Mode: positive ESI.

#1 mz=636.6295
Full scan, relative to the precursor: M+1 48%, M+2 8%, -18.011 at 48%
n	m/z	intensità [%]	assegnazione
1	56.050	3
2	60.045	2
3	69.071	3
4	71.086	2
5	81.071	4
6	82.066	3
7	88.113	3
8	92.104	8
9	95.086	3
10	238.253	7
11	250.253	75
12	252.268	12
13	264.269	100
14	264.297	4
15	268.264	9
16	278.285	4	C19H36N+
17	282.279	14
18	368.388	3
19	429.875	3
20	618.612	4
Annotation: Fragments are those of a ceramide. Mass fits Cer 41:1;O2, C41H81NO3, as [M+H]+. Retention 3.3 min. Collision energy 30.

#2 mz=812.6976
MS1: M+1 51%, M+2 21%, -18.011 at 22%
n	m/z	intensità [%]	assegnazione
1	184.073	5
2	252.269	9	C17H34N+
3	264.269	100
4	282.279	11
5	368.387	2
6	632.636	3
Annotation: Level 3: HexCer 18:1;O2/24:0 | C48H93NO8 | [M+H]+. Double-bond positions are not determined. Retention 3.2 min. Collision energy 30.

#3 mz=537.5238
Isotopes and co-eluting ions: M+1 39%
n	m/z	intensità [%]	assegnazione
1	57.034	39	C3H5O+
2	57.071	100	C4H9+
3	59.061	33
4	60.053	9
5	71.086	97	C5H11+
6	85.102	71	C6H13+
7	92.100	23
8	92.106	32
9	99.117	12	C7H15+
10	213.929	12
11	281.294	15
12	282.279	43
13	382.176	10
Annotation: Composition C35H69O3+; not identified further. This ion alone may not settle the call. Retention 3.2 min. Collision energy 30.

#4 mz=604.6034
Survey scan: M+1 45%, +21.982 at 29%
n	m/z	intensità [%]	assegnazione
1	67.055	4
2	69.071	9	C5H9+
3	71.087	3
4	81.071	8	C6H9+
5	83.086	11	C6H11+
6	85.102	3
7	86.103	3
8	92.104	9
9	95.086	9	C7H11+
10	96.090	3
11	97.102	5	C7H13+
12	109.102	4
13	121.101	3
14	135.116	4
15	161.844	3
16	224.237	4
17	236.238	28	C16H30N+
18	252.269	9	C17H34N+
19	264.269	100	C18H34N+
20	282.279	11	C18H36NO+
21	380.386	3
22	394.831	4
Annotation: Head-group and chain ions give ceramide: Cer 18:1;O2/22:0, C40H79NO3, [M+H-H2O]+. Double-bond positions are not determined. Retention 3.3 min. Collision energy 30.

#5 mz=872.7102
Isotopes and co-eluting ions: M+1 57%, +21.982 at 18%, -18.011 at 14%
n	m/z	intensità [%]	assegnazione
1	86.097	7	C5H12N+
2	92.104	4
3	125.000	3
4	184.074	100	C5H15NO4P+
Annotation: Fragments are those of a phosphatidylcholine. Mass fits PC 42:1, C50H98NO8P, as [M+H]+. Retention 3.3 min. Collision energy 30.

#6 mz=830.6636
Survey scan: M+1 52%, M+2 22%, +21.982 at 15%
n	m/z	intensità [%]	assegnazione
1	67.055	5	C5H7+
2	71.086	8	C5H11+
3	79.109	6
4	81.071	8	C6H9+
5	83.086	11	C6H11+
6	86.097	7	C5H12N+
7	92.101	11
8	92.106	13
9	95.086	11	C7H11+
10	97.102	10	C7H13+
11	109.102	6	C8H13+
12	184.074	100	C5H15NO4P+
13	689.647	45	C45H85O4+
Annotation: Composition C47H93NO8P+; not identified further. Likely class: Glycerophospholipids. Retention 3.4 min. Collision energy 30.

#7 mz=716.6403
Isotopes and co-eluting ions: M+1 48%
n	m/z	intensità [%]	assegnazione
1	55.055	30	C4H7+
2	57.071	41	C4H9+
3	67.055	25	C5H7+
4	71.086	32	C5H11+
5	75.045	23	C3H7O2+
6	81.071	30	C6H9+
7	95.086	63	C7H11+
8	108.900	23
9	120.149	21
10	195.091	24	C10H13NO3+•
11	341.306	100	C21H41O3+
12	428.042	23
13	445.473	20
14	491.003	25
Annotation: Best ion formula, uncertain: C42H86NO7+. Retention 3.2 min. Collision energy 30.

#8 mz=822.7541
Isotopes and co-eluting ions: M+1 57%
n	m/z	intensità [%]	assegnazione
1	57.071	40	C4H9+
2	67.055	19	C5H7+
3	69.071	24	C5H9+
4	71.086	47	C5H11+
5	81.071	39	C6H9+
6	83.086	34	C6H11+
7	85.102	32	C6H13+
8	95.086	57	C7H11+
9	97.102	25	C7H13+
10	109.102	36	C8H13+
11	111.117	12	C8H15+
12	121.102	14	C9H13+
13	123.117	20	C9H15+
14	135.117	12	C10H15+
15	137.133	12	C10H17+
16	211.206	11
17	239.237	14
18	521.457	9	C33H61O4+
19	523.473	56	C33H63O4+
20	549.488	100	C35H65O4+
21	551.505	32	C35H67O4+
22	577.520	52	C37H69O4+
Annotation: triacylglycerol; TG 48:1; C51H96O6; [M+NH4]+. Retention 3.6 min. Collision energy 30.

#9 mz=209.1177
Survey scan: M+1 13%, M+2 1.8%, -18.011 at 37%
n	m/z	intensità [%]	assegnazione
1	92.102	6
2	107.050	7	C7H7O+
3	121.102	4
4	131.085	2
5	135.081	100	C9H11O+ loss of C3H6O2
6	135.117	3
7	139.112	3
8	149.023	97
9	149.097	2
10	163.112	3
11	167.034	3
12	167.107	2
13	209.117	19	precursor
Annotation: Composition C12H17O3+; not identified further. Possibly formed in the source. Retention 3.5 min. Collision energy 30.

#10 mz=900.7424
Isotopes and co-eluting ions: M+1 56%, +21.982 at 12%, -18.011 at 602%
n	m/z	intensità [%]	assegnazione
1	86.097	7	C5H12N+
2	92.100	12
3	92.106	9
4	124.002	6
5	138.093	6	C8H12NO+
6	162.101	5
7	176.991	5
8	184.073	100	C9H12O4+•
9	223.957	6
10	539.878	6
11	734.572	6	C40H81NO8P+
Annotation: [M+H]+ of PC 44:1, C52H102NO8P (rule-based lipid annotation). Retention 3.4 min. Collision energy 30.

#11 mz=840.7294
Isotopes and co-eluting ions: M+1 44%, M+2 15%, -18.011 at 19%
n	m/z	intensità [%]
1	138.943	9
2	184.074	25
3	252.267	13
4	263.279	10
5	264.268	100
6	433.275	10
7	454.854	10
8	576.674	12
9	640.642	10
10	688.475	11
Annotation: Fragments are those of a hexosylceramide. Mass fits HexCer 18:1;O2/26:0, C50H97NO8, as [M+H]+. Retention 3.3 min. Collision energy 30.

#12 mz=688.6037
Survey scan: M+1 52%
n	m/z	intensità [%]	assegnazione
1	81.071	13	C6H9+
2	83.086	9	C6H11+
3	92.105	9
4	95.086	17	C7H11+
5	97.102	8	C7H13+
6	109.102	20	C8H13+
7	111.117	7	C8H15+
8	121.101	9	C9H13+
9	123.117	10	C9H15+
10	135.117	25	C10H15+
11	147.117	42	C11H15+
12	149.133	17	C11H17+
13	161.132	34
14	175.148	14
15	189.163	7
16	201.165	9	C15H21+
17	203.180	10	C15H23+
18	215.180	11	C16H23+
19	243.211	13
20	259.242	9
21	287.274	8	C21H35+
22	369.352	100
Annotation: Level 3: CE 20:5 | C47H74O2 | [M+NH4]+. Double-bond position and branching are not determined. Retention 3.5 min. Collision energy 30.

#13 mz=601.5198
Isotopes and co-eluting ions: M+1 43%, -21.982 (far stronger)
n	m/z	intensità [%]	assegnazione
1	55.055	23	C4H7+
2	57.071	15	C4H9+
3	67.055	65	C5H7+
4	69.071	56	C5H9+
5	79.055	19	C6H7+
6	81.071	100	C6H9+
7	83.086	44	C6H11+
8	92.103	35
9	93.071	28	C7H9+
10	95.086	96	C7H11+
11	97.102	38	C7H13+
12	107.086	20	C8H11+
13	109.102	51	C8H13+
14	111.117	14	C8H15+
15	121.102	31	C9H13+
16	123.117	27	C9H15+
17	133.102	14	C10H13+
18	135.117	24	C10H15+
19	149.133	11	C11H17+
20	263.237	12	C16H32NaO+
21	265.254	11	C18H33O+
22	601.519	62	precursor
Annotation: Composition C37H70NaO4+; not identified further. This ion alone may not settle the call. Retention 3.2 min. Collision energy 30.

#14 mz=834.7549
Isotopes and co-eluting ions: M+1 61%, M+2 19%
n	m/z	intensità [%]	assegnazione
1	67.055	34	C5H7+
2	69.071	63	C5H9+
3	71.086	58	C5H11+
4	81.009	18
5	81.071	80	C6H9+
6	83.086	81	C6H11+
7	85.102	38	C6H13+
8	92.102	68
9	95.086	100	C7H11+
10	97.102	58	C7H13+
11	109.102	73	C8H13+
12	111.117	22	C8H15+
13	121.102	49	C9H13+
14	123.117	32	C9H15+
15	135.117	32	C10H15+
16	137.132	20	C10H17+
17	184.073	26
18	535.471	100
19	549.487	76
20	561.485	62
21	563.500	75
22	589.516	29
Annotation: Likely formula C52H96O6 ([M+NH4]+, ion C52H100NO6+). Likely class: Glycerolipids. Retention 3.6 min. Collision energy 30.

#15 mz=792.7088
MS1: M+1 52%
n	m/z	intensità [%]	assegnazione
1	57.071	58	C4H9+
2	67.055	41	C5H7+
3	69.071	67	C5H9+
4	71.086	28	C5H11+
5	81.071	55	C6H9+
6	83.086	70	C6H11+
7	85.102	41	C6H13+
8	92.100	85
9	95.086	100	C7H11+
10	97.102	64	C7H13+
11	107.086	36	C8H11+
12	111.117	40	C8H15+
13	119.051	33
14	123.118	44	C9H15+
15	130.977	33
16	511.350	39
17	521.459	74	C33H61O4+
18	652.365	39
19	670.470	36
Annotation: Best ion formula, uncertain: C49H94NO6+. Retention 3.5 min. Collision energy 30.

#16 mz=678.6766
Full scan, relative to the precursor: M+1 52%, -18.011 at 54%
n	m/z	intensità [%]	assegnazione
1	58.023	7
2	65.913	8
3	92.100	10
4	92.105	11
5	170.854	8
6	175.106	8
7	184.074	16
8	264.269	100	C18H34N+
9	282.279	12
10	387.359	9
11	411.363	8
12	436.396	9
Annotation: [M+H]+ of Cer 18:1;O2/26:0, C44H87NO3 (rule-based lipid annotation). Retention 3.4 min. Collision energy 30.

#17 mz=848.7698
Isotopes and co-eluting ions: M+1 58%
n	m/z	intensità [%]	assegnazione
1	67.055	22	C5H7+
2	69.071	28	C5H9+
3	71.086	24	C5H11+
4	81.071	39	C6H9+
5	83.086	35	C6H11+
6	85.102	16	C6H13+
7	93.070	10	C7H9+
8	95.086	52	C7H11+
9	97.102	28	C7H13+
10	109.102	33	C8H13+
11	111.117	12	C8H15+
12	121.101	23	C9H13+
13	123.117	16	C9H15+
14	135.117	23	C10H15+
15	137.133	9	C10H17+
16	149.133	10	C11H17+
17	239.237	8
18	265.252	14
19	549.488	100	C35H65O4+
20	575.503	49
21	577.519	47
22	603.536	20	C39H71O4+
Annotation: Level 3: TG 50:2 | C53H98O6 | [M+NH4]+. Retention 3.6 min. Collision energy 30.

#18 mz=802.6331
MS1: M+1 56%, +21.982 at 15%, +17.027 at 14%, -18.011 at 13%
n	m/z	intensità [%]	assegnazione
1	57.071	2
2	67.055	2
3	71.086	3
4	81.071	3
5	83.086	4
6	85.102	3
7	86.097	9	C5H12N+
8	92.101	5
9	92.106	3
10	95.086	6	C7H11+
11	97.102	2
12	109.102	2
13	125.000	3
14	135.117	2
15	184.073	100	C5H15NO4P+
16	185.077	5
17	212.835	2
18	661.612	16
19	754.344	2
Annotation: Composition C45H89NO8P+; not identified further. Likely class: Glycerophospholipids. Retention 3.2 min. Collision energy 30.

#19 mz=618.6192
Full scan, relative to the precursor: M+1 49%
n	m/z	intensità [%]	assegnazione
1	81.071	4
2	82.075	3
3	95.086	5	C7H11+
4	121.101	3
5	238.253	8
6	250.253	85
7	252.269	12
8	264.269	100
9	268.264	10
10	278.282	4
11	282.279	12	C18H36NO+
12	399.965	3
Annotation: ceramide; Cer 41:1;O2; C41H81NO3; [M+H-H2O]+. Retention 3.3 min. Collision energy 30.

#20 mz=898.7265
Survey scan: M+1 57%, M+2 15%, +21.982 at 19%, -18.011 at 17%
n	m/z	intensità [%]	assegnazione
1	86.097	6	C5H12N+
2	92.101	7
3	133.139	3
4	184.073	100	C5H15NO4P+
5	328.793	3
6	622.799	3
Annotation: Level 3: PC 44:2 | C52H100NO8P | [M+H]+. Retention 3.3 min. Collision energy 30.

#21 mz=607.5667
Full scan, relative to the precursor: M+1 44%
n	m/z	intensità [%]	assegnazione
1	55.055	12	C4H7+
2	57.071	100	C4H9+
3	59.061	4
4	67.055	23	C5H7+
5	69.071	22	C5H9+
6	71.086	92	C5H11+
7	81.071	46	C6H9+
8	83.086	30	C6H11+
9	85.102	63	C6H13+
10	92.103	7
11	95.086	68	C7H11+
12	97.102	35	C7H13+
13	99.118	6	C7H15+
14	109.102	41	C8H13+
15	111.117	15	C8H15+
16	113.133	4
17	123.117	19	C9H15+
18	125.133	3
19	137.133	9	C10H17+
20	151.149	4
21	267.267	12
22	607.567	79	precursor
Annotation: Composition C39H75O4+; not identified further. Likely class: Glycerolipids. Retention 3.3 min. Collision energy 30.

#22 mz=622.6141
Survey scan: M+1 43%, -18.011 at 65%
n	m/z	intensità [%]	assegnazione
1	82.066	2
2	88.113	3
3	92.100	5
4	92.106	3
5	95.086	3
6	126.879	2
7	224.238	4
8	236.238	29	C16H30N+
9	250.253	4
10	252.268	10
11	254.247	5
12	264.269	100	C18H34N+
13	272.925	3
14	282.278	15
Annotation: Likely formula C40H79NO3 ([M+H]+, ion C40H80NO3+). Likely class: Sphingolipids. Retention 3.3 min. Collision energy 30.

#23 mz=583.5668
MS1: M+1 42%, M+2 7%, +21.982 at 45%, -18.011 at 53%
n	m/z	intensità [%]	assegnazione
1	57.034	31	C3H5O+
2	57.071	76	C4H9+
3	59.061	23
4	69.071	19	C5H9+
5	71.086	82	C5H11+
6	75.045	15	C3H7O2+
7	81.070	18	C6H9+
8	83.086	18	C6H11+
9	85.102	62	C6H13+
10	92.099	13
11	92.104	34
12	95.023	15
13	95.086	19	C7H11+
14	97.101	14	C7H13+
15	99.117	15	C7H15+
16	109.102	18	C8H13+
17	272.334	13
18	313.274	100	C19H37O3+
Annotation: Composition C37H75O4+; not identified further. Likely class: Glycerolipids. Retention 3.3 min. Collision energy 30.

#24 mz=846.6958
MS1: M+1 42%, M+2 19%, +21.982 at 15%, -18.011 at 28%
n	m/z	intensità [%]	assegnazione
1	86.097	7	C5H12N+
2	88.113	3
3	92.099	4
4	92.106	6
5	125.000	3
6	184.074	100	C5H15NO4P+
Annotation: PC 40:0, C48H96NO8P, [M+H]+; phosphatidylcholine by its class-specific fragments. Retention 3.3 min. Collision energy 30.

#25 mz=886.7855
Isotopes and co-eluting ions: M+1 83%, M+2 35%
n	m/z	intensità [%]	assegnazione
1	79.054	59	C6H7+
2	81.071	100	C6H9+
3	84.078	58
4	91.054	61	C7H7+
5	95.086	84	C7H11+
6	215.168	67	C15H21N+•
7	281.326	66
8	589.524	100	C38H69O4+
Annotation: Composition C56H104NO6+; not identified further. Likely class: Glycerolipids. Retention 3.6 min. Collision energy 30.

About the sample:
Organism: Homo sapiens
Acquired on: Thermo Q Exactive Orbitrap
Sample: extract: methanol; method: positive ion mode, C18 reversed phase; material: melanoma cells; strain: A375; chromatography: Reversed phase; Phenomenex Kinetex C18 (30 x 2.1mm,1.7 um)
Dataset: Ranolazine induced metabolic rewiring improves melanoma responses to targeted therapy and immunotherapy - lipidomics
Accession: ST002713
